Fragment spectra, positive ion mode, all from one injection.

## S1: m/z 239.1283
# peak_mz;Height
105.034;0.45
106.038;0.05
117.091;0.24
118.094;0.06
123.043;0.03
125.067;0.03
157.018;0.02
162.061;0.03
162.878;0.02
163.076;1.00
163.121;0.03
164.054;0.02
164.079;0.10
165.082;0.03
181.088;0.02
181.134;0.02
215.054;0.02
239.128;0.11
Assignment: Likely formula C13H18O4 ([M+H]+, ion C13H19O4+). Class: Benzene and substituted derivatives. RT 246 s.
Assigned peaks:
239.128 C13H19O4+ (precursor)
163.076 C10H11O2+
117.091 C6H13O2+
105.034 C7H5O+
Chance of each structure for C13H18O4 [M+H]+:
1-(2-hydroxypropoxy)propan-2-yl benzoate, CC(O)COCC(C)OC(=O)c1ccccc1 0.30
3-(3-hydroxypropoxy)propyl benzoate, O=C(OCCCOCCCO)c1ccccc1 0.12
2-(2-hydroxypropoxy)propyl benzoate, CC(O)COC(C)COC(=O)c1ccccc1 0.06
1-(1-hydroxypropan-2-yloxy)propan-2-yl benzoate, CC(CO)OCC(C)OC(=O)c1ccccc1 0.06
2-(1-hydroxypropan-2-yloxy)propyl benzoate, CC(CO)OC(C)COC(=O)c1ccccc1 0.03
none of these 0.43

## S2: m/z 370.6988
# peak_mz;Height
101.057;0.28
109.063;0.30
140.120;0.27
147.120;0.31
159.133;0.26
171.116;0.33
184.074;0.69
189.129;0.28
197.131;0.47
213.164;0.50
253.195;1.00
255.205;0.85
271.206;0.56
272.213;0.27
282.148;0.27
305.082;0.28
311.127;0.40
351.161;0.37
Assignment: Not annotated. RT 244 s.

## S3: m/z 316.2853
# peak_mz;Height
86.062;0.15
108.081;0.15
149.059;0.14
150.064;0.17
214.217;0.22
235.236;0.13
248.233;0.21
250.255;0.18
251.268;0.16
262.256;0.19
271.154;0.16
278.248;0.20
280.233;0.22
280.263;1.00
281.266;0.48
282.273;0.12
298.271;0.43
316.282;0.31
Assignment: The ion is C18H38NO3+. RT 289 s.
Assigned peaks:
316.282 C18H38NO3+ (precursor)
298.271 C18H36NO2+
280.263 C18H34NO+
262.256 C18H32N+
250.255 C17H32N+
214.217 C13H28NO+
108.081 C7H10N+
Chance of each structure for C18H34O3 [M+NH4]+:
FA 18:1+1O, CCCCCCCCC1OC1CCCCCCCC(=O)O 0.11
none of these 0.89

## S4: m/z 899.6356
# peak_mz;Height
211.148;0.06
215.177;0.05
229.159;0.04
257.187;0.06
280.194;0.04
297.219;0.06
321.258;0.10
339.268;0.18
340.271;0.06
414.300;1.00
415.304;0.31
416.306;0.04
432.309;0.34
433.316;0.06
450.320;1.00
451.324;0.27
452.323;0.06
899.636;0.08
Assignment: The ion is C52H87N2O10+. Class: Steroids and steroid derivatives. RT 291 s.
Assigned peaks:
899.636 C52H87N2O10+ (precursor)
432.309 C26H42NO4+
414.300 C26H40NO3+
321.258 C24H33+
257.187 C13H25N2O3+
229.159 C16H21O+
215.177 C11H23N2O2+
211.148 C16H19+

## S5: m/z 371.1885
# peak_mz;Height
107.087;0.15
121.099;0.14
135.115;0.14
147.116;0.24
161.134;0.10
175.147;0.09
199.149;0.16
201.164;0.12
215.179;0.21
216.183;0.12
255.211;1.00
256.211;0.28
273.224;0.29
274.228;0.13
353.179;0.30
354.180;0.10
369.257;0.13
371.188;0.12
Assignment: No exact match. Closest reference: dehydroepiandrosterone sulfate, CC12CCC3C(CC=C4CC(OS(=O)(=O)O)CCC43C)C1CCC2=O ([M+H]+ 369.1730), shifted by +2.0157 (+H2). Ion C19H31O5S+, neutral C19H30O5S. Treat the relationship as a lead only. RT 252 s.
Assigned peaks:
371.188 C19H31O5S+ (precursor)
353.179 C19H29O4S+
273.224 C19H29O+
215.179 C16H23+
201.164 C15H21+
199.149 C15H19+
175.147 C13H19+
147.116 C11H15+
135.115 C10H15+
121.099 C9H13+
107.087 C8H11+

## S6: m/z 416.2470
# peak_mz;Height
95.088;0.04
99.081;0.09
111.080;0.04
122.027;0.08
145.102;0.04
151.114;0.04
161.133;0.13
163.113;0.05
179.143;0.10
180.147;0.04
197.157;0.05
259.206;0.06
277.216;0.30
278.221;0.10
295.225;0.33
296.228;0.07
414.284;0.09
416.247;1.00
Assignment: Likely formula C21H37NO5S ([M+H]+, ion C21H38NO5S+). Class: Fatty Acyls. RT 253 s.
Assigned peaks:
416.247 C21H38NO5S+ (precursor)
295.225 C18H31O3+
277.216 C18H29O2+
179.143 C12H19O+
163.113 C11H15O+
161.133 C12H17+
151.114 C10H15O+
145.102 C11H13+
122.027 C3H8NO2S+
111.080 C7H11O+
99.081 C6H11O+

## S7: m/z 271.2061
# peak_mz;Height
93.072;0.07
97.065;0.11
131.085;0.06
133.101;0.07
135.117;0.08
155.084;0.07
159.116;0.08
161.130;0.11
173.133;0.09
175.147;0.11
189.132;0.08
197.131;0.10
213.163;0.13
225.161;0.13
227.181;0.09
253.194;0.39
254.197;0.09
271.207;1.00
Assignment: The ion is C19H27O+. RT 239 s.
Assigned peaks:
271.207 C19H27O+ (precursor)
253.194 C19H25+
227.181 C17H23+
213.163 C16H21+
197.131 C15H17+
175.147 C13H19+
173.133 C13H17+
159.116 C12H15+
135.117 C10H15+
133.101 C10H13+
131.085 C10H11+
97.065 C6H9O+

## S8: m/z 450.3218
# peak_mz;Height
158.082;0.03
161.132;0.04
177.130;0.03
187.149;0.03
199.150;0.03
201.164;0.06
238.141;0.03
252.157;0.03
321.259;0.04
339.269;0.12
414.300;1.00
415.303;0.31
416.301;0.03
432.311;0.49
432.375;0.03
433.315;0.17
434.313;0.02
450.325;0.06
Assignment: Neutral formula C26H43NO5 ([M+H]+); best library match Glycoursodeoxycholic acid, SMILES CC(CCC(=O)NCC(=O)O)C1CCC2C3C(O)CC4CC(O)CCC4(C)C3CCC12C. Compound class: Steroids and steroid derivatives. RT 286 s.
Assigned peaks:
450.325 C26H44NO5+ (precursor)
432.311 C26H42NO4+
414.300 C26H40NO3+
339.269 C24H35O+
321.259 C24H33+
252.157 C14H22NO3+
238.141 C13H20NO3+
201.164 C15H21+
199.150 C15H19+
187.149 C14H19+
177.130 C12H17O+
161.132 C12H17+
158.082 C7H12NO3+ (*C(C)CCC(=O)NCC(=O)O)

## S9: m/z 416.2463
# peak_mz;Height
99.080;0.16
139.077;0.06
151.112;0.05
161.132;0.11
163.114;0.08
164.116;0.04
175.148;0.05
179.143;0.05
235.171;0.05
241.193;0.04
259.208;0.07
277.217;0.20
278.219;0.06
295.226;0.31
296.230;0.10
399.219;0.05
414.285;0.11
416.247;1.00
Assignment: Likely formula C21H37NO5S ([M+H]+, ion C21H38NO5S+). Class: Fatty Acyls. RT 252 s.
Assigned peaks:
416.247 C21H38NO5S+ (precursor)
399.219 C21H35O5S+
295.226 C18H31O3+
241.193 C18H25+
179.143 C12H19O+
175.148 C13H19+
163.114 C8H19OS+
161.132 C12H17+
151.112 C10H15O+
139.077 C8H11O2+
99.080 C6H11O+

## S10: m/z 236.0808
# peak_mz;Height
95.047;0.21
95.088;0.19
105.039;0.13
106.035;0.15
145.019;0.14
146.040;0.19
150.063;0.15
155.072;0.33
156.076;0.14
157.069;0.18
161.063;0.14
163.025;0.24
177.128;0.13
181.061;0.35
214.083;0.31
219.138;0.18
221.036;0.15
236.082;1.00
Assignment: No annotation. RT 247 s.

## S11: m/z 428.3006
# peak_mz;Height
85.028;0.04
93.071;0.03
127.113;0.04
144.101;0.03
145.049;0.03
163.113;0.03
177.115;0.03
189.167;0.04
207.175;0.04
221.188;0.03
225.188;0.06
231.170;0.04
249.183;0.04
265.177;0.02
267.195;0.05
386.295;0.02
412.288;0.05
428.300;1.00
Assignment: Fragments are those of a acylcarnitine. Mass fits CAR 16:2;O2, C23H41NO6, as [M+H]+. The places of the oxygens and of any double bond are not determined. RT 251 s.
Assigned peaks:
428.300 C23H42NO6+ (precursor)
386.295 C21H40NO5+
267.195 C16H27O3+
249.183 C16H25O2+
225.188 C14H25O2+
221.188 C15H25O+
207.175 C14H23O+
163.113 C11H15O+
145.049 C6H9O4+
144.101 C7H14NO2+
127.113 C8H15O+
93.071 C7H9+
85.028 C4H5O2+

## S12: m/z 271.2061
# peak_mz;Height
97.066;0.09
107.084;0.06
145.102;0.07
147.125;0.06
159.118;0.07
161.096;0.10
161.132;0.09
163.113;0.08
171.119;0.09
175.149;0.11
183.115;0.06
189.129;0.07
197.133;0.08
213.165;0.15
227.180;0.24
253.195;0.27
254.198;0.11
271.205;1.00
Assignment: The ion is C19H27O+. Class: Steroids and steroid derivatives. RT 238 s.
Assigned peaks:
271.205 C19H27O+ (precursor)
253.195 C19H25+
227.180 C17H23+
213.165 C16H21+
197.133 C15H17+
189.129 C13H17O+
183.115 C14H15+
175.149 C13H19+
171.119 C13H15+
163.113 C11H15O+
161.132 C12H17+
161.096 C11H13O+
159.118 C12H15+
145.102 C11H13+
107.084 C8H11+
97.066 C6H9O+

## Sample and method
Organism or sample type: Homo sapiens
MS platform: maXis
Time: Week 10
Method: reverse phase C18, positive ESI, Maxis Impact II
Clinical group: healthy
Material: skin swab, armpit
Dataset: Lululemon clothes study
